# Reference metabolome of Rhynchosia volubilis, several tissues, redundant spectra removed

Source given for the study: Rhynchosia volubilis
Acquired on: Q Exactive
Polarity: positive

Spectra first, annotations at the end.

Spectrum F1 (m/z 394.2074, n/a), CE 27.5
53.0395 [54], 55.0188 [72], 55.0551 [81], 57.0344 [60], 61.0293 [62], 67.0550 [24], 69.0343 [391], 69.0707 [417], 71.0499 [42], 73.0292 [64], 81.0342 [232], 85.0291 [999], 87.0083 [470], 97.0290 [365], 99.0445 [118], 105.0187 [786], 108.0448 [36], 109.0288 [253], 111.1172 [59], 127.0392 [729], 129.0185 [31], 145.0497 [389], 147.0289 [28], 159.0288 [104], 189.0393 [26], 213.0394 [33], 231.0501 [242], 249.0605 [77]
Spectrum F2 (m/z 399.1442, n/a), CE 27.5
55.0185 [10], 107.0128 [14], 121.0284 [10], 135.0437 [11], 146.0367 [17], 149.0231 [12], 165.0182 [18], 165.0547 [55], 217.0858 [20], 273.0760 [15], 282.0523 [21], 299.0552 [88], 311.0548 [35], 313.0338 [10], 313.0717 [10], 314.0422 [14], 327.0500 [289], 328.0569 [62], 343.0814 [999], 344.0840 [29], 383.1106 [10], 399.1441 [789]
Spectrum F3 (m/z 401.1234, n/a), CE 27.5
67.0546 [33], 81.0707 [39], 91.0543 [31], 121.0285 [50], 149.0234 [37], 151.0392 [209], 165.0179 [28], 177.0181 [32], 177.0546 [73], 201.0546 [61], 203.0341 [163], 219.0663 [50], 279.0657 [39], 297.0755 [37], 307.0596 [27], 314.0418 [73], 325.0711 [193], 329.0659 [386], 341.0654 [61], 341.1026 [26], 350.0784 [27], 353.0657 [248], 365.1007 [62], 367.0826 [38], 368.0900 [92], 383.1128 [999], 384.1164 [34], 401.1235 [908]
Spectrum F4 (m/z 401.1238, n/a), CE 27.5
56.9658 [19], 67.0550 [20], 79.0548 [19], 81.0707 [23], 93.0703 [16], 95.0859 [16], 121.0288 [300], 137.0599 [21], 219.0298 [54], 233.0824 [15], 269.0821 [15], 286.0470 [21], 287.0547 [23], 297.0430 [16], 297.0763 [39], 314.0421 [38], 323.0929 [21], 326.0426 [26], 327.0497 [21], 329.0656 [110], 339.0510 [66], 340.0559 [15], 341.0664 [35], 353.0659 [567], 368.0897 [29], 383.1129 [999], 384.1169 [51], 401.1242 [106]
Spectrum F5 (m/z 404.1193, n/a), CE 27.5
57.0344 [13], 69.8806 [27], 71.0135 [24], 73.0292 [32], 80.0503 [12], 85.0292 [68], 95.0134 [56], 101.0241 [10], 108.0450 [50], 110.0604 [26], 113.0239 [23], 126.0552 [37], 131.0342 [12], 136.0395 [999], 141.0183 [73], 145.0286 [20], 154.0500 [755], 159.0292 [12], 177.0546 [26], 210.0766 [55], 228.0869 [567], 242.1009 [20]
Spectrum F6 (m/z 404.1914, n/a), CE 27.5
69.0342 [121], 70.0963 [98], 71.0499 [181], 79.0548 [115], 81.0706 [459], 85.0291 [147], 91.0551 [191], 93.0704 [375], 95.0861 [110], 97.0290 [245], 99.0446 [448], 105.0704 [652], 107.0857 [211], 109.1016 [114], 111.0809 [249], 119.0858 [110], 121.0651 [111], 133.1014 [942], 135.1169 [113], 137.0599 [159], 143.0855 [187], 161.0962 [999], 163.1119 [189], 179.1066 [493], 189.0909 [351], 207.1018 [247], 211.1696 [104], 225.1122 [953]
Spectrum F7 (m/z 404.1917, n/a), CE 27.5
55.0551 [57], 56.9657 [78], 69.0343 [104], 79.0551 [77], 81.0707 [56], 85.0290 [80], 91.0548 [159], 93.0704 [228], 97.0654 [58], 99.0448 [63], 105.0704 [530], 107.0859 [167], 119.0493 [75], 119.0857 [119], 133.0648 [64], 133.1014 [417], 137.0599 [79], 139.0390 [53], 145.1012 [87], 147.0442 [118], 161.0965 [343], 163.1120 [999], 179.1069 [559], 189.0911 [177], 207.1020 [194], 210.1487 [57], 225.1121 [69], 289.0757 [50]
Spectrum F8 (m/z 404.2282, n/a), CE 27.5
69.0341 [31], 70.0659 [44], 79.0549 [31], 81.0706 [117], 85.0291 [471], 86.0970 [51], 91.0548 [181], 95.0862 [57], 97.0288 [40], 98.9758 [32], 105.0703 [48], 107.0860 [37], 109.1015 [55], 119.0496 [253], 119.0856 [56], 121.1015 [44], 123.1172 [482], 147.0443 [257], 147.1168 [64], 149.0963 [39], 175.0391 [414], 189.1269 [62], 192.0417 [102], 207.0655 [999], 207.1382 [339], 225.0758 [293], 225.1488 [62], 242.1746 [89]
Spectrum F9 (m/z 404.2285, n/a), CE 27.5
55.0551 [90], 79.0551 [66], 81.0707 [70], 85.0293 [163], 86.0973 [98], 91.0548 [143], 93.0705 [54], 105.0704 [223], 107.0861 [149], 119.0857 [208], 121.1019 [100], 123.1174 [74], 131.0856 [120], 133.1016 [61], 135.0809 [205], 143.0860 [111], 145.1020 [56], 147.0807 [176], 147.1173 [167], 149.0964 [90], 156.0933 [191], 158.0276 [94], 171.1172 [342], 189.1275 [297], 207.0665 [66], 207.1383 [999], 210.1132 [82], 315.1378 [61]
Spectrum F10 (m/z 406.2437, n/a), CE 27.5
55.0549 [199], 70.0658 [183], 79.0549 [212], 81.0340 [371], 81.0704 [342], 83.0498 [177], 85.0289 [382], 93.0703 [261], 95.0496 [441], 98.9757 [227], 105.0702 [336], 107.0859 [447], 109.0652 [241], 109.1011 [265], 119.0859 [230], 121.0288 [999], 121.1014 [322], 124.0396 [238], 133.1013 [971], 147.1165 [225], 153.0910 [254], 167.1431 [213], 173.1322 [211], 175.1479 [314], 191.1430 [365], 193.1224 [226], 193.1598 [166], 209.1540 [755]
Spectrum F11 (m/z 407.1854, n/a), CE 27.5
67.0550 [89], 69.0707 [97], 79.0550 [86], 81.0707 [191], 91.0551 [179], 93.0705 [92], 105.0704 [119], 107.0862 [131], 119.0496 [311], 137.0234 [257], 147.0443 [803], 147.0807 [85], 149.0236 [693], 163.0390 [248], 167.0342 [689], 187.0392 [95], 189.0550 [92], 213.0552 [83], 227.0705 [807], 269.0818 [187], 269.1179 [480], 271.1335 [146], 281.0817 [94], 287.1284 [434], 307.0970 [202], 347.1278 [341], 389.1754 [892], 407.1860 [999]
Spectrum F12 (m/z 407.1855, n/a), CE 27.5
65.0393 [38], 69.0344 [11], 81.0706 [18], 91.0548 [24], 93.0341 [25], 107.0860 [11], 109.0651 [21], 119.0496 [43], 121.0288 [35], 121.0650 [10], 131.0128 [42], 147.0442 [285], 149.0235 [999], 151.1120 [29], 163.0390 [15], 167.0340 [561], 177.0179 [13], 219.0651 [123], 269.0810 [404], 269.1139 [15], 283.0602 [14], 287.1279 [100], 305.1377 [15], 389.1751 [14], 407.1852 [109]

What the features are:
F1 (394.2074): Likely formula C17H28O9 ([M+NH4]+, ion C17H32NO9+).
Fragment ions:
  53.0395: C4H5+
  55.0188: C3H3O+
  55.0551: C4H7+
  57.0344: C3H5O+
  61.0293: C2H5O2+
  69.0343: C4H5O+
  69.0707: C5H9+
  71.0499: C4H7O+
  73.0292: C3H5O2+
  81.0342: C5H5O+
  85.0291: C4H5O2+
  87.0083: C3H3O3+
  97.0290: C5H5O2+
  99.0445: C5H7O2+
  105.0187: C3H5O4+
  109.0288: C6H5O2+
  111.1172: C8H15+
  127.0392: C6H7O3+
  145.0497: C6H9O4+
  159.0288: C6H7O5+
  249.0605: C9H13O8+ (loss of C8H19NO)
Chance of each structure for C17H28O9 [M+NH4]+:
  14% C=CCCCCCCOC1OC(COC(=O)CC(=O)O)C(O)C(O)C1O (in silico)
  86% not listed
F2 (399.1442): Likely formula C22H22O7 ([M+H]+, ion C22H23O7+). Likely class: Flavonoids.
Fragment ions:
  165.0547: C9H9O3+
  299.0552: C16H11O6+ (loss of C6H12O)
  327.0500: C17H11O7+ (loss of C5H12)
  343.0814: C18H15O7+ (loss of C4H8)
  399.1441: precursor
F3 (401.1234): Likely formula C21H20O8 ([M+H]+, ion C21H21O8+).
Fragment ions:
  121.0285: C7H5O2+
  151.0392: C8H7O3+
  177.0546: C10H9O3+
  201.0546: C12H9O3+
  203.0341: C11H7O4+ (loss of C10H14O4)
  219.0663: C12H11O4+ (loss of C9H10O4)
  325.0711: C18H13O6+ (loss of C3H8O2)
  329.0659: C17H13O7+ (loss of C4H8O)
  341.0654: C18H13O7+ (loss of C3H8O)
  353.0657: C19H13O7+ (loss of C2H8O)
  383.1128: C21H19O7+ (loss of H2O)
  401.1235: precursor
F4 (401.1238): Likely formula C21H20O8 ([M+H]+, ion C21H21O8+).
Fragment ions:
  121.0288: C7H5O2+
  219.0298: C11H7O5+ (loss of C10H14O3)
  329.0656: C17H13O7+ (loss of C4H8O)
  339.0510: C18H11O7+ (loss of C3H10O)
  353.0659: C19H13O7+ (loss of C2H8O)
  383.1129: C21H19O7+ (loss of H2O)
  401.1242: precursor
F5 (404.1193): The ion is C16H22NO11+.
Fragment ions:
  85.0292: C4H5O2+
  95.0134: C5H3O2+
  108.0450: C6H6NO+
  136.0395: C7H6NO2+
  141.0183: C6H5O4+
  154.0500: C7H8NO3+
  210.0766: C10H12NO4+ (loss of C6H10O7)
  228.0869: C10H14NO5+ (loss of C6H8O6)
F6 (404.1914): Likely formula C18H26O9 ([M+NH4]+, ion C18H30NO9+).
Fragment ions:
  69.0342: C4H5O+
  71.0499: C4H7O+
  79.0548: C6H7+
  81.0706: C6H9+
  85.0291: C4H5O2+
  91.0551: C7H7+
  93.0704: C7H9+
  95.0861: C7H11+
  97.0290: C5H5O2+
  99.0446: C5H7O2+
  105.0704: C8H9+
  107.0857: C8H11+
  109.1016: C8H13+
  111.0809: C7H11O+
  119.0858: C9H11+
  121.0651: C8H9O+
  133.1014: C10H13+
  135.1169: C10H15+
  137.0599: C8H9O2+
  143.0855: C11H11+
  161.0962: C11H13O+
  163.1119: C11H15O+
  179.1066: C11H15O2+
  189.0909: C12H13O2+
  207.1018: C12H15O3+ (loss of C6H15NO6)
  211.1696: C13H23O2+ (loss of C5H7NO7)
  225.1122: C12H17O4+ (loss of C6H13NO5)
F7 (404.1917): Likely formula C18H26O9 ([M+NH4]+, ion C18H30NO9+).
Fragment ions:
  55.0551: C4H7+
  69.0343: C4H5O+
  79.0551: C6H7+
  81.0707: C6H9+
  85.0290: C4H5O2+
  91.0548: C7H7+
  93.0704: C7H9+
  97.0654: C6H9O+
  99.0448: C5H7O2+
  105.0704: C8H9+
  107.0859: C8H11+
  119.0493: C8H7O+
  119.0857: C9H11+
  133.0648: C9H9O+
  133.1014: C10H13+
  137.0599: C8H9O2+
  139.0390: C7H7O3+
  145.1012: C11H13+
  147.0442: C9H7O2+
  161.0965: C11H13O+
  163.1120: C11H15O+
  179.1069: C11H15O2+
  189.0911: C12H13O2+
  207.1020: C12H15O3+ (loss of C6H15NO6)
  210.1487: C12H20NO2+ (loss of C6H10O7)
  225.1121: C12H17O4+ (loss of C6H13NO5)
F8 (404.2282): Likely formula C19H30O8 ([M+NH4]+, ion C19H34NO8+).
Fragment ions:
  81.0706: C6H9+
  85.0291: C4H5O2+
  91.0548: C7H7+
  95.0862: C7H11+
  97.0288: C5H5O2+
  105.0703: C8H9+
  109.1015: C8H13+
  119.0496: C8H7O+
  119.0856: C9H11+
  121.1015: C9H13+
  123.1172: C9H15+
  147.0443: C9H7O2+
  147.1168: C11H15+
  175.0391: C10H7O3+
  189.1269: C13H17O+
  192.0417: C10H8O4+•
  207.0655: C11H11O4+ (loss of C8H23NO4)
  207.1382: C13H19O2+ (loss of C6H15NO6)
  225.1488: C13H21O3+ (loss of C6H13NO5)
  242.1746: C13H24NO3+ (loss of C6H10O5)
Chance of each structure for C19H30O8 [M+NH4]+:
  20% CC(=O)C=C(O)C1=C(C)CC(OC2OC(CO)C(O)C(O)C2O)CC1(C)C
  80% not listed
F9 (404.2285): The ion is C19H34NO8+.
Fragment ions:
  55.0551: C4H7+
  79.0551: C6H7+
  81.0707: C6H9+
  85.0293: C4H5O2+
  91.0548: C7H7+
  93.0705: C7H9+
  105.0704: C8H9+
  107.0861: C8H11+
  119.0857: C9H11+
  121.1019: C9H13+
  123.1174: C9H15+
  131.0856: C10H11+
  133.1016: C10H13+
  135.0809: C9H11O+
  143.0860: C11H11+
  145.1020: C11H13+
  147.0807: C10H11O+
  147.1173: C11H15+
  149.0964: C10H13O+
  156.0933: C12H12+•
  171.1172: C13H15+
  189.1275: C13H17O+
  207.0665: C11H11O4+ (loss of C8H23NO4)
  207.1383: C13H19O2+ (loss of C6H15NO6)
  210.1132: C11H16NO3+ (loss of C8H18O5)
F10 (406.2437): The ion is C19H36NO8+.
Fragment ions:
  55.0549: C4H7+
  79.0549: C6H7+
  81.0340: C5H5O+
  81.0704: C6H9+
  83.0498: C5H7O+
  85.0289: C4H5O2+
  93.0703: C7H9+
  95.0496: C6H7O+
  105.0702: C8H9+
  107.0859: C8H11+
  109.0652: C7H9O+
  109.1011: C8H13+
  119.0859: C9H11+
  121.0288: C7H5O2+
  121.1014: C9H13+
  133.1013: C10H13+
  147.1165: C11H15+
  153.0910: C9H13O2+
  167.1431: C11H19O+
  173.1322: C13H17+
  175.1479: C13H19+
  191.1430: C13H19O+
  193.1224: C12H17O2+
  193.1598: C13H21O+
  209.1540: C13H21O2+ (loss of C6H15NO6)
F11 (407.1854): The ion is C25H27O5+.
Fragment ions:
  67.0550: C5H7+
  69.0707: C5H9+
  79.0550: C6H7+
  81.0707: C6H9+
  91.0551: C7H7+
  93.0705: C7H9+
  105.0704: C8H9+
  107.0862: C8H11+
  119.0496: C8H7O+
  137.0234: C7H5O3+
  147.0443: C9H7O2+
  147.0807: C10H11O+
  149.0236: C8H5O3+
  163.0390: C9H7O3+
  167.0342: C8H7O4+
  187.0392: C11H7O3+
  189.0550: C11H9O3+
  213.0552: C13H9O3+ (loss of C12H18O2)
  227.0705: C14H11O3+ (loss of C11H16O2)
  269.0818: C16H13O4+ (loss of C9H14O)
  269.1179: C17H17O3+ (loss of C8H10O2)
  271.1335: C17H19O3+ (loss of C8H8O2)
  281.0817: C17H13O4+ (loss of C8H14O)
  287.1284: C17H19O4+ (loss of C8H8O)
  307.0970: C19H15O4+ (loss of C6H12O)
  347.1278: C22H19O4+ (loss of C3H8O)
  389.1754: C25H25O4+ (loss of H2O)
  407.1860: precursor
F12 (407.1855): The ion is C25H27O5+.
Fragment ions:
  119.0496: C8H7O+
  147.0442: C9H7O2+
  149.0235: C8H5O3+
  167.0340: C8H7O4+
  219.0651: C12H11O4+ (loss of C13H16O)
  269.0810: C16H13O4+ (loss of C9H14O)
  287.1279: C17H19O4+ (loss of C8H8O)
  407.1852: precursor
